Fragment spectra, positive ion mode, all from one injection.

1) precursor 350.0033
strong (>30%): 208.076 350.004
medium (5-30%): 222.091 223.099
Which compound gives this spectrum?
Unassigned. RT = 10.2 min

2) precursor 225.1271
strong (>30%): 91.055 [C7H7+] 105.034 [C7H5O+] 133.065 [C9H9O+ (C7H8 lost)] 225.127 [C16H17O+ precursor]
medium (5-30%): 105.070 [C8H9+] 119.086 [C9H11+]
weak (<5%): 95.049 [C6H7O+] 119.049 [C8H7O+] 207.117 [C16H15+ (H2O lost)]
Which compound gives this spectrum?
Ion formula C16H17O+; adduct and structure open. Confidence 1.00. RT = 10.2 min

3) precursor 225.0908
strong (>30%): 91.055 [C7H7+] 105.034 [C7H5O+] 133.065 [C9H9O+ (C6H4O lost)]
medium (5-30%): 95.050 [C6H7O+] 105.070 [C8H9+] 119.086 207.117
weak (<5%): 119.049 [C8H7O+] 129.070 [C10H9+ (C5H4O2 lost)]
What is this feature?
Ion C15H13O2+, likely [M+H]+ of C15H12O2; structure open. Confidence 0.94. RT = 10.2 min

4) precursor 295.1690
strong (>30%): 133.065 [C9H9O+]
medium (5-30%): 90.977 91.055 [C7H7+] 105.034 [C7H5O+] 119.086 [C9H11+] 147.044 [C9H7O2+] 147.080 [C10H11O+] 149.023 149.060 [C9H9O2+] 158.964 295.168 [C20H23O2+ precursor]
weak (<5%): 123.081 [C8H11O+] 131.049 [C9H7O+] 189.055 277.159 [C20H21O+ (H2O lost)]
Which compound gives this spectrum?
Ion formula C20H23O2+; adduct and structure open. Confidence 1.00. RT = 10.3 min

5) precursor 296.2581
strong (>30%): 81.071 [C6H9+] 83.086 [C6H11+] 93.070 [C7H9+] 95.086 [C7H11+] 107.086 [C8H11+] 109.102 [C8H13+] 121.101 [C9H13+] 123.117 [C9H15+] 133.065 [C9H9O+] 134.068 135.117 [C10H15+] 141.127 [C9H17O+] 153.127 [C10H17O+] 183.138 [C11H19O2+] 233.226 [C17H29+ (CH5NO2 lost)] 261.221 [C18H29O+ (H2O + NH3 lost)] 279.232 [C18H31O2+ (NH3 lost)] 296.260 [C18H34NO2+ precursor]
medium (5-30%): 79.055 [C6H7+] 91.055 [C7H7+] 97.102 [C7H13+] 105.034 [C7H5O+] 119.086 [C9H11+] 123.081 [C8H11O+] 137.133 [C10H17+] 149.133 [C11H17+] 243.211 [C18H27+ (2 H2O + NH3 lost)] 251.237 [C17H31O+ (CH3NO lost)]
Annotation?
Ion formula C18H34NO2+; adduct and structure open. Confidence 1.00. RT = 10.4 min

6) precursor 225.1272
strong (>30%): 105.034 [C7H5O+]
medium (5-30%): 91.055 [C7H7+] 133.065 [C9H9O+ (C7H8 lost)] 147.044
weak (<5%): 95.050 [C6H7O+] 225.124
Annotation?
Ion formula C16H17O+; adduct and structure open. Confidence 1.00. RT = 10.4 min

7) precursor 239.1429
strong (>30%): 91.055 [C7H7+] 105.070 [C8H9+]
medium (5-30%): 119.086 [C9H11+] 133.065 [C9H9O+] 239.143 [C17H19O+ precursor]
Which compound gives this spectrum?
Ion formula C17H19O+; adduct and structure open. Confidence 1.00. RT = 10.5 min

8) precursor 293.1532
strong (>30%): 133.065 [C9H9O+] 147.044 [C9H7O2+]
medium (5-30%): 119.086 [C9H11+] 131.049 [C9H7O+] 143.086 [C11H11+] 145.101 [C11H13+] 159.080 [C11H11O+] 187.075 [C12H11O2+] 189.091 [C12H13O2+] 247.148 [C19H19+ (CH2O2 lost)] 293.153 [C20H21O2+ precursor]
weak (<5%): 105.034 [C7H5O+] 123.081 [C8H11O+] 275.143 [C20H19O+ (H2O lost)]
Which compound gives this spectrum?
Ion formula C20H21O2+; adduct and structure open. Confidence 0.99. RT = 10.5 min

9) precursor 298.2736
strong (>30%): 81.070 [C6H9+] 83.086 [C6H11+] 95.086 [C7H11+] 97.102 [C7H13+] 109.101 [C8H13+] 123.117 [C9H15+] 133.065 133.101 [C10H13+] 134.068 147.117 [C11H15+] 149.060 245.226 [C18H29+ (2 H2O + NH3 lost)] 263.237 298.273 [C18H36NO2+ precursor]
medium (5-30%): 91.055 [C7H7+] 93.071 [C7H9+] 107.086 [C8H11+] 111.117 [C8H15+] 119.086 [C9H11+] 121.101 [C9H13+] 135.117 [C10H15+] 137.132 [C10H17+] 149.132 150.063 161.133 [C12H17+] 175.148 280.263 281.248 [C18H33O2+ (NH3 lost)]
What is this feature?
Ion formula C18H36NO2+; adduct and structure open. Likely class: Fatty Acyls. Confidence 1.00. RT = 10.6 min

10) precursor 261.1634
strong (>30%): 155.085 [C12H11+] 233.132 [C18H17+ (C2H4 lost)] 261.164 [C20H21+ precursor]
medium (5-30%): 105.070 [C8H9+] 117.070 [C9H9+] 119.086 [C9H11+] 129.070 [C10H9+] 157.101 [C12H13+] 204.093 [C16H12+•] 219.117 [C17H15+ (C3H6 lost)] 232.125
weak (<5%): 205.101 [C16H13+ (C4H8 lost)]
What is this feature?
Ion formula C20H21+; adduct and structure open. Confidence 1.00. RT = 10.7 min

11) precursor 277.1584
strong (>30%): 277.158 [C20H21O+ precursor]
medium (5-30%): 119.086 [C9H11+] 131.049 [C9H7O+] 133.065 [C9H9O+] 143.085 [C11H11+] 171.080 [C12H11O+] 220.124 [C17H16+•] 248.119 [C18H16O+•] 249.127 [C18H17O+ (C2H4 lost)] 249.163
weak (<5%): 91.055 [C7H7+] 115.054 [C9H7+] 123.081 [C8H11O+] 128.062 [C10H8+•] 129.070 [C10H9+] 132.053 143.049 [C10H7O+] 205.101 [C16H13+ (C4H8O lost)] 220.091 221.097 [C16H13O+ (C4H8 lost)] 221.132 [C17H17+ (C3H4O lost)] 230.109 231.116 233.096 [C17H13O+ (C3H8 lost)]
What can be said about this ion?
Ion formula C20H21O+; adduct and structure open. Confidence 0.96. RT = 10.7 min

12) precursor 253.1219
strong (>30%): 105.034 [C7H5O+] 133.065 [C9H9O+]
medium (5-30%): 95.050 [C6H7O+] 147.044 [C9H7O2+] 253.122 [C17H17O2+ precursor]
What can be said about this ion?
Ion C17H17O2+, likely [M+H]+ of C17H16O2; structure open. Likely class: Linear 1,3-diarylpropanoids. Confidence 0.99. RT = 10.8 min

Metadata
Source given for the study: environmental samples
MS platform: Q Exactive
Preparation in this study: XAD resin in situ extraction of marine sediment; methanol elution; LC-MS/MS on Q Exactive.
Material: marine sediment
Extract: XAD resin in situ extraction
Dataset: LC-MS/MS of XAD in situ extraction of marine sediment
Keywords: XAD resine, Marine sediment, LC-MS/MS
